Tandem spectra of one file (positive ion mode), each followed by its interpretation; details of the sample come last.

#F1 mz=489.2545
84.0405 [4] 86.0961 [9][C5H12N+] 102.0547 [9][C4H8NO2+] 129.0661 [6][C5H9N2O2+] 130.0506 [3] 148.0592 [25] 170.1210 [8] 185.1662 [4] 197.1266 [21] 198.1319 [5] 213.1601 [4][C11H21N2O2+] 215.1390 [100][C10H19N2O3+] 216.1439 [18] 243.1357 [28][C14H17N3O+•] 244.1366 [7] 247.1276 [42] 248.1301 [6] 296.1991 [4] 342.2010 [5][C16H28N3O5+]
C21H37N4O9+; most likely C21H36N4O9 as [M+H]+. No structure assigned. Likely class: Polypeptides. RT 1.7 min.

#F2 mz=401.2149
70.0657 [4][C4H8N+] 112.0395 [6][C5H6NO2+] 112.0864 [14][C5H10N3+] 115.0853 [10] 116.0708 [18][C5H10NO2+] 130.0505 [6][C5H8NO3+] 132.0772 [7][C4H10N3O2+] 137.0453 [100] 138.0479 [8] 140.0824 [7][C6H10N3O+] 158.0944 [6] 209.1044 [3] 227.1147 [5] 255.1454 [14][C11H19N4O3+] 256.1495 [3] 258.1575 [6] 286.1534 [17][C14H18N6O+•] 304.1625 [18] 305.1668 [3] 342.1662 [8][C15H24N3O6+] 383.2043 [4][C16H27N6O5+] 401.2152 [65][C16H29N6O6+ precursor]
C16H29N6O6+; most likely C16H28N6O6 as [M+H]+. No structure assigned. RT 0.4 min.

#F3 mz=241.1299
95.0603 [17][C5H7N2+ from *Cc1cncn1C] 96.0681 [37] 97.0755 [13][C5H9N2+ from *Cc1cncn1C] 107.0598 [4][C6H7N2+] 109.0760 [100][C6H9N2+] 110.0785 [7] 111.0554 [3][C5H7N2O+] 124.0862 [10][C6H10N3+] 125.0698 [4] 126.1023 [44][C6H12N3+] 127.1056 [2] 135.0551 [11][C7H7N2O+] 150.1019 [7][C8H12N3+] 153.0660 [42][C7H9N2O2+ from *C(Cc1cncn1C)C(=O)O] 168.1123 [6][C8H14N3O+] 170.0926 [50][C7H12N3O2+ from *NC(Cc1cncn1C)C(=O)O] 171.0955 [4] 180.1127 [5][C9H14N3O+] 197.1392 [3][C9H17N4O+] 212.1039 [4] 224.1024 [5][C10H14N3O3+] 241.1299 [17][C10H17N4O3+ precursor]
Anserine, C10H16N4O3, [M+H]+, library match (level 2). SMILES C(c1cncn1C)C(NC(=O)CCN)C(=O)O. Belongs to Organic acids and derivatives > Peptidomimetics. RT 0.2 min.

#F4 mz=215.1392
70.0652 [25][C4H8N+] 72.0809 [61][C4H10N+] 73.0854 [3] 84.0807 [6][C5H10N+] 84.9628 [3] 85.0280 [3] 92.0455 [3] 95.0599 [6][C5H7N2+] 97.0755 [5][C5H9N2+] 98.0590 [4][C5H8NO+] 110.0732 [4] 116.0709 [100][C5H10NO2+] 117.0716 [6] 125.0714 [41][C6H9N2O+] 126.0578 [3] 136.0839 [10] 146.0720 [5] 150.0978 [3] 151.0496 [11] 169.0603 [14] 169.1335 [3] 182.0962 [4]
C10H19N2O3+; most likely C10H18N2O3 as [M+H]+. No structure assigned. Likely class: Carboxylic acids and derivatives. RT 0.5 min.

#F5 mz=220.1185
70.0289 [12][C3H4NO+] 73.0278 [6][C3H5O2+] 85.0644 [12][C5H9O+] 86.0961 [11][C5H12N+] 90.0555 [40][C3H8NO2+] 95.0492 [36][C6H7O+] 96.0807 [12][C6H10N+] 98.0237 [48][C4H4NO2+] 103.0749 [6][C5H11O2+ from *C(O)C(C)(C)CO] 112.0760 [6][C6H10NO+] 113.0613 [10] 116.0335 [11][C4H6NO3+ from *C(=O)NCCC(=O)O] 124.0760 [100][C7H10NO+] 130.0651 [7][C9H8N+] 132.0449 [12][C8H6NO+] 132.1006 [7] 142.0865 [28][C7H12NO2+] 158.0580 [7] 159.0911 [6] 160.0978 [5] 184.0970 [22][C9H14NO3+] 202.1087 [27]
Best structure, with high confidence: pantothenic acid, CC(C)(CO)C(O)C(=O)NCCC(=O)O (C9H17NO5, [M+H]+). RT 0.6 min.
Candidates for C9H17NO5 [M+H]+, with the chance of each: pantothenic acid, CC(C)(CO)C(O)C(=O)NCCC(=O)O: 0.93; not listed: 0.07

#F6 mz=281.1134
88.0386 [8][C3H6NO2+] 91.0554 [4] 103.0538 [13][C8H7+] 120.0807 [100][C8H10N+ phenylalanine immonium] 121.0848 [6] 130.0667 [5] 131.0494 [9][C9H7O+] 136.0734 [3] 149.0611 [4] 154.0609 [4] 166.0862 [20][C9H12NO2+] 172.0764 [16][C11H10NO+] 175.0879 [27] 176.0863 [5] 182.0622 [6] 200.0697 [14][C12H10NO2+] 201.0738 [5] 235.1102 [5]
[M+H]+, C13H16N2O5, NC(CC(=O)O)C(O)=NC(Cc1ccccc1)C(=O)O, Asp-Phe [level 2]. Belongs to Organic acids and derivatives / Carboxylic acids and derivatives. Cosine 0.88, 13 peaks. RT 1.0 min.

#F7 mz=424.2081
86.0958 [5][C5H12N+] 87.0997 [2] 119.0493 [7][C8H7O+] 136.0418 [3] 136.0753 [100][C8H10NO+] 137.0795 [10] 138.0823 [3] 148.0598 [7][C5H10NO4+] 249.1599 [18][C14H21N2O2+] 250.1571 [3] 261.1422 [13] 277.1509 [3]
C20H30N3O7+; most likely C20H29N3O7 as [M+H]+. No structure assigned. RT 1.5 min.
Candidates for C20H29N3O7 [M+H]+, with the chance of each: Tyr-Leu-Glu, CC(C)CC(NC(=O)C(N)Cc1ccc(O)cc1)C(=O)NC(CCC(=O)O)C(=O)O: 0.49; Tyr-Ile-Glu, CCC(C)C(NC(=O)C(N)Cc1ccc(O)cc1)C(=O)NC(CCC(=O)O)C(=O)O: 0.05; not listed: 0.46

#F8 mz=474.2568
72.0810 [6][C4H10N+] 86.0959 [12][C5H12N+] 102.0541 [7][C4H8NO2+] 133.0609 [34][C4H9N2O3+] 134.0632 [3] 138.0903 [3] 156.1022 [7][C8H14NO2+] 183.1144 [19] 185.1665 [3] 201.0798 [3] 201.1240 [100][C9H17N2O3+] 202.1256 [10] 211.1080 [6][C10H15N2O3+] 229.1187 [41][C10H17N2O4+] 230.1206 [6] 246.1460 [22] 247.1491 [2] 324.1926 [3] 342.2028 [2]
C20H36N5O8+; most likely C20H35N5O8 as [M+H]+. No structure assigned. RT 1.0 min.
Candidates for C20H35N5O8 [M+H]+, with the chance of each: CC(C)CC(NC(=O)C(NC(=O)C(N)CCC(=O)O)C(C)C)C(=O)NC(CC(N)=O)C(=O)O (in silico): 0.18; CCC(C)C(NC(=O)C(NC(=O)C(N)CCC(=O)O)C(C)C)C(=O)NC(CC(N)=O)C(=O)O (in silico): 0.04; not listed: 0.78

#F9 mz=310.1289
84.0447 [18][C4H6NO+] 91.0541 [13][C7H7+] 105.0688 [13][C8H9+] 119.0489 [26][C8H7O+] 120.0805 [64][C8H10N+] 123.0442 [50][C7H7O2+] 130.0644 [17][C9H8N+] 132.0797 [49][C9H10N+] 136.0757 [100][C8H10NO+] 137.0778 [10] 143.0589 [11] 144.0792 [13] 147.0433 [20][C9H7O2+] 161.0685 [13] 165.0543 [45][C9H9O3+] 166.0882 [13] 202.0847 [28] 213.1238 [44] 228.1019 [12][C14H14NO2+] 246.1115 [20][C14H16NO3+] 264.1218 [39] 292.1155 [18]
Composition C15H20NO6+; not identified further. Likely class: Carboxylic acids and derivatives. RT 0.6 min.
Candidates for C15H21NO7 [M+H-H2O]+, with the chance of each: O=CC(NC(Cc1ccccc1)C(=O)O)C(O)C(O)C(O)CO: 0.27; not listed: 0.73

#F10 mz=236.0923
91.0544 [8][C7H7+] 103.0548 [6][C8H7+] 106.0645 [6][C7H8N+] 107.0478 [7] 115.0540 [9][C9H7+] 116.0502 [4][C8H6N+] 117.0684 [14] 118.0644 [12][C8H8N+] 120.0799 [8][C8H10N+] 128.0616 [5] 129.0702 [5][C10H9+] 130.0656 [7][C9H8N+] 131.0733 [9] 132.0807 [5][C9H10N+] 134.0956 [6][C9H12N+] 144.0814 [11][C10H10N+] 146.0960 [100][C10H12N+] 147.0991 [6] 162.0546 [12][C9H8NO2+] 172.0768 [23] 174.0911 [16][C11H12NO+] 190.0873 [7]
C12H14NO4+; most likely C12H13NO4 as [M+H]+. No structure assigned. RT 0.7 min.

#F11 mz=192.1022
91.0539 [9][C7H7+] 95.0631 [7] 105.0445 [6] 107.0494 [14][C7H7O+] 117.0575 [9][C8H7N+•] 118.0653 [6][C8H8N+] 132.0826 [7] 133.0567 [5] 146.0979 [25] 147.1027 [8] 148.0757 [16][C9H10NO+] 149.0615 [5] 149.0810 [18] 174.0922 [11][C11H12NO+] 175.0995 [22][C11H13NO+•] 177.0792 [35][C10H11NO2+•] 178.0835 [5] 192.1023 [100][C11H14NO2+ precursor]
Composition C11H14NO2+; not identified further. RT 0.8 min.

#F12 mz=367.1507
130.0655 [25][C9H8N+] 132.0817 [18][C9H10N+] 144.0811 [37][C10H10N+] 146.0599 [62][C9H8NO+] 156.0811 [24][C11H10N+] 168.0812 [10][C12H10N+] 170.0605 [11][C11H8NO+] 172.0592 [7] 183.0927 [10] 188.0704 [100][C11H10NO2+] 189.0733 [9] 202.0827 [10] 203.0531 [19] 218.0646 [13] 229.0974 [24][C13H13N2O2+] 230.0824 [8] 258.1122 [15][C15H16NO3+] 276.1221 [12][C15H18NO4+] 303.1324 [9] 332.1140 [30] 349.1428 [11] 365.1055 [12]
Formula C17H22N2O7, ion [M+H]+. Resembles 1-beta-D-Glucopyranosyl-L-tryptophan (NC(Cc1cn(C2OC(CO)C(O)C(O)C2O)c2ccccc12)C(=O)O) but not peak for peak; possibly an isomer. RT 0.9 min.

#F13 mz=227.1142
83.0613 [3][C4H7N2+ from *Cc1cnc[nH]1] 93.0446 [3][C5H5N2+] 95.0603 [4][C5H7N2+] 110.0710 [100][C5H8N3+ histidine immonium] 111.0727 [5] 122.0708 [11][C6H8N3+] 156.0765 [23][C6H10N3O2+] 157.0778 [3] 164.0812 [8][C8H10N3O+] 181.1093 [3]
Carnosine, C9H14N4O3, [M+H]+, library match (level 2). SMILES C(O)(CCN)=NC(Cc1cnc[nH]1)C(=O)O. Class: Organic acids and derivatives > Peptidomimetics. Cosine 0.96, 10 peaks. RT 0.2 min.

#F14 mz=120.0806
77.0386 [23][C6H5+] 78.0422 [2] 91.0540 [43][C7H7+] 92.0574 [5] 93.0581 [2] 93.0699 [2] 95.0488 [32] 96.0524 [2] 102.0456 [9] 103.0537 [100][C8H7+] 104.0574 [11] 105.0446 [82] 106.0476 [6] 117.0563 [2] 118.0642 [10] 120.0812 [20][C8H10N+ precursor]
Composition C8H10N+; not identified further. Possibly formed in the source. RT 0.5 min.

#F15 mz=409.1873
132.0801 [2] 144.0806 [5][C10H10N+] 146.0597 [22][C9H8NO+] 147.0617 [2] 159.0918 [5][C10H11N2+] 188.0708 [100][C11H10NO2+] 189.0741 [13] 205.0977 [21][C11H13N2O2+]
Composition C22H25N4O4+; not identified further. Likely class: Indoles and derivatives. RT 1.0 min.
Candidates for C11H12N2O2 [2M+H]+, with the chance of each: Tryptophan, NC(Cc1c[nH]c2ccccc12)C(=O)O: 0.30; not listed: 0.70

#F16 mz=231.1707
70.0656 [8][C4H8N+] 72.0808 [100][C4H10N+] 73.0851 [5] 83.0604 [4] 86.0963 [39][C5H12N+] 110.0688 [5] 116.0702 [40][C5H10NO2+] 132.1024 [19][C6H14NO2+]
C11H23N2O3+; most likely C11H22N2O3 as [M+H]+. No structure assigned. Likely class: Carboxylic acids and derivatives. RT 1.2 min.

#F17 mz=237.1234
103.0534 [7][C8H7+] 107.0490 [5][C7H7O+] 120.0800 [100][C8H10N+] 121.0837 [7] 128.9857 [3] 130.0647 [4] 131.0479 [3] 132.0810 [11][C9H10N+] 133.0840 [3] 149.0585 [2] 166.0847 [15] 192.1014 [4][C11H14NO2+] 235.1442 [2]
C12H17N2O3+; most likely C12H16N2O3 as [M+H]+. No structure assigned. Likely class: Carboxylic acids and derivatives. RT 1.0 min.
Candidates for C12H16N2O3 [M+H]+, with the chance of each: 2-(ethylcarbamoylamino)-3-phenylpropanoic acid, CCNC(=O)NC(Cc1ccccc1)C(=O)O: 0.14; Ala-phe, CC(N)C(=O)NC(Cc1ccccc1)C(=O)O: 0.11; beta-Ala-Phe, NCCC(=O)NC(Cc1ccccc1)C(=O)O: 0.05; not listed: 0.70

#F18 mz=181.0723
81.0334 [3] 83.0595 [6][C4H7N2+] 95.0584 [3] 108.0543 [14] 109.0413 [3] 110.0705 [29][C5H8N3+] 113.0344 [7][C4H5N2O2+] 122.0600 [25] 123.0426 [25][C5H5N3O+•] 134.0980 [3] 135.0638 [16] 137.0641 [3] 137.0818 [9][C6H9N4+] 138.0658 [100][C6H8N3O+] 139.0679 [9] 148.0378 [7] 163.0618 [23][C7H7N4O+] 181.0729 [60][C7H9N4O2+ precursor]
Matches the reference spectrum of Theobromine. Formula C7H8N4O2, ion [M+H]+, structure Cn1cnc2c1c(=O)[nH]c(=O)n2C. Belongs to Organoheterocyclic compounds / Imidazopyrimidines. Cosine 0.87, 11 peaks. RT 0.7 min.

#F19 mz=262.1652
84.0432 [3] 84.0796 [6] 85.0287 [100][C4H5O2+] 86.0965 [20][C5H12N+] 87.0320 [7] 103.0383 [5][C4H7O3+] 126.0548 [4][C6H8NO2+] 128.1081 [7] 129.0768 [5] 131.0569 [16] 132.1011 [15][C6H14NO2+] 144.0661 [8][C6H10NO3+] 144.1012 [37][C7H14NO2+] 145.0502 [20][C6H9O4+] 148.0630 [4] 182.1195 [21] 185.0861 [5] 200.1278 [63][C10H18NO3+] 204.1219 [4] 228.1233 [16][C11H18NO4+] 229.1295 [4] 262.1642 [51][C12H24NO5+ precursor]
[M+H]+ of CAR 5:0;O, C12H23NO5 (rule-based lipid annotation). RT 0.4 min.

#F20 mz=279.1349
70.0649 [5][C4H8N+ pyrrolinium (proline/pyrrolidine immonium)] 91.0541 [12][C7H7+ benzyl/tropylium] 116.0705 [27][C5H10NO2+ from *N1CCCC1C(=O)O] 118.0645 [2][C8H8N+] 119.0485 [16][C8H7O+] 136.0758 [100][C8H10NO+ tyrosine immonium] 137.0790 [7] 195.1136 [2]
tyrosyl-proline, C14H18N2O4, [M+H]+, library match (level 2). SMILES NC(Cc1ccc(O)cc1)C(=O)N1CCCC1C(=O)O. Compound class: Organic acids and derivatives / Carboxylic acids and derivatives. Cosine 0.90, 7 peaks. RT 0.7 min.

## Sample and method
Source given for the study: food metagenome
Mass spectrometer: maXis
Study design: Untargeted metabolomics of a plate of diverse complex foods from the Global FoodOmics project, extracted with ethanol. The runs cover many different foods with no controlled comparison, plus solvent blanks and a standard mix.
Preparation in this study: Standard ethanol extraction of food; C18 reversed-phase UHPLC, Bruker maXis Impact, positive polarity LC-MS/MS.
Run details: material: Bagel; method: C18 RP-UHPLC, maXis Impact, positive LC-MS/MS; extract: ethanol
Title: GFOP - Food - Plate13 complex
Tags: Global FoodOmics, GFOP, food, complex foods, metabolome, microbiome
